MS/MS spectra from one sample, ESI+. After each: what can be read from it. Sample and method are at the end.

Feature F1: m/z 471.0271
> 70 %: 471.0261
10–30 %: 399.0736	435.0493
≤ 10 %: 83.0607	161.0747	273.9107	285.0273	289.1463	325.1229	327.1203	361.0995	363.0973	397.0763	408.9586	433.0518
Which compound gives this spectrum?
No annotation. Observed at 13.4 min.

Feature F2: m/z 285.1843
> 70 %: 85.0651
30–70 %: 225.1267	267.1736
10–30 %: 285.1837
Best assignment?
The ion is C19H25O2+. Confidence 1.00. Observed at 14.3 min.
Annotated peaks: 285.1837 = precursor; 267.1736 = C19H23O+ loss of H2O; 225.1267 = C16H17O+ loss of C3H8O; 85.0651 = C5H9O+

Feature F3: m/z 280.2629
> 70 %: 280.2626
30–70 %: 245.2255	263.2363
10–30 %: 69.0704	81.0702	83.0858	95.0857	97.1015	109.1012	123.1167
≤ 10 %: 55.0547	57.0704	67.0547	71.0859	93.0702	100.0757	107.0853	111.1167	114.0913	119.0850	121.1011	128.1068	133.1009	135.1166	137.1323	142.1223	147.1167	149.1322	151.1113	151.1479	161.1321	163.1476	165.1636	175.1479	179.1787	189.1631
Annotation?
The ion is C18H34NO+. Confidence 0.98. Observed at 15.8 min.
Annotated peaks: 280.2626 = precursor; 263.2363 = C18H31O+ loss of NH3; 245.2255 = C18H29+ loss of H2O + NH3; 179.1787 = C13H23+; 165.1636 = C12H21+; 163.1476 = C12H19+; 151.1479 = C11H19+; 151.1113 = C10H15O+; 149.1322 = C11H17+; 147.1167 = C11H15+; 142.1223 = C8H16NO+; 137.1323 = C10H17+; 135.1166 = C10H15+; 133.1009 = C10H13+; 128.1068 = C7H14NO+; 123.1167 = C9H15+; 121.1011 = C9H13+; 119.0850 = C9H11+; 114.0913 = C6H12NO+; 111.1167 = C8H15+; 109.1012 = C8H13+; 107.0853 = C8H11+; 100.0757 = C5H10NO+; 97.1015 = C7H13+; 95.0857 = C7H11+; 93.0702 = C7H9+; 83.0858 = C6H11+; 81.0702 = C6H9+; 71.0859 = C5H11+; 69.0704 = C5H9+; 67.0547 = C5H7+; 57.0704 = C4H9+; 55.0547 = C4H7+

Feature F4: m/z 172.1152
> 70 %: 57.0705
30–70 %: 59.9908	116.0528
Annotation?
Ion C9H18NS+, likely [M+H]+ of C9H17NS; structure open. Confidence 0.96. Observed at 15.8 min.
Possible structures for C9H17NS [M+H]+ (probability): 1-isothiocyanato-2,4,4-trimethylpentane, CC(CN=C=S)CC(C)(C)C 0.14; CC(C)CCCCCN=C=S (in silico) 0.07; 1-isothiocyanatooctane, CCCCCCCCN=C=S 0.05; not listed 0.74
Annotated peaks: 116.0528 = C5H10NS+ loss of C4H8; 59.9908 = CH2NS+; 57.0705 = C4H9+

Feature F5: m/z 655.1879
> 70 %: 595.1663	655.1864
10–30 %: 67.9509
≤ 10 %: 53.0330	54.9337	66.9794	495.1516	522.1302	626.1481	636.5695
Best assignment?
Unassigned. Observed at 16.8 min.

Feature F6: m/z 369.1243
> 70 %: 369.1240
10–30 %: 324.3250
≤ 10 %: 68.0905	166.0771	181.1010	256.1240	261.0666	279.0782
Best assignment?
Unknown. Observed at 17.0 min.

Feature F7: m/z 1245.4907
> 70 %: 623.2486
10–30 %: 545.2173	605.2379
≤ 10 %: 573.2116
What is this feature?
No annotation. Observed at 17.2 min.

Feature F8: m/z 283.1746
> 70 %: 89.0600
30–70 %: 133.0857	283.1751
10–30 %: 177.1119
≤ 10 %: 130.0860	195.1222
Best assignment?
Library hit: Hexaethylene glycol; C12H26O7; [M+H]+; OCCOCCOCCOCCOCCOCCO. No standard was run, so an isomer is possible. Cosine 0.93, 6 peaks. Observed at 17.5 min.
Annotated peaks: 283.1751 = precursor; 195.1222 = C8H19O5+ (piece *OCCOCCOCCOCCO); 177.1119 = C8H17O4+ (piece *CCOCCOCCOCCO); 133.0857 = C6H13O3+ (piece *CCOCCOCCO); 89.0600 = C4H9O2+ (piece *CCOCCO)

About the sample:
Sample origin: Solanum
Instrument: Q Exactive Plus
Study design: Herbarium leaf specimens from 15 Solanum species were profiled by untargeted LC-MS/MS. The design is a survey of species chemistry, with no treatment groups.
Preparation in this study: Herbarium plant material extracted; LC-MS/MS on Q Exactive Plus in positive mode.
This injection: method: positive mode, Q Exactive Plus; material: herbarium plant specimen
Title: RFA Herbarium Solanum samples 2018
Repository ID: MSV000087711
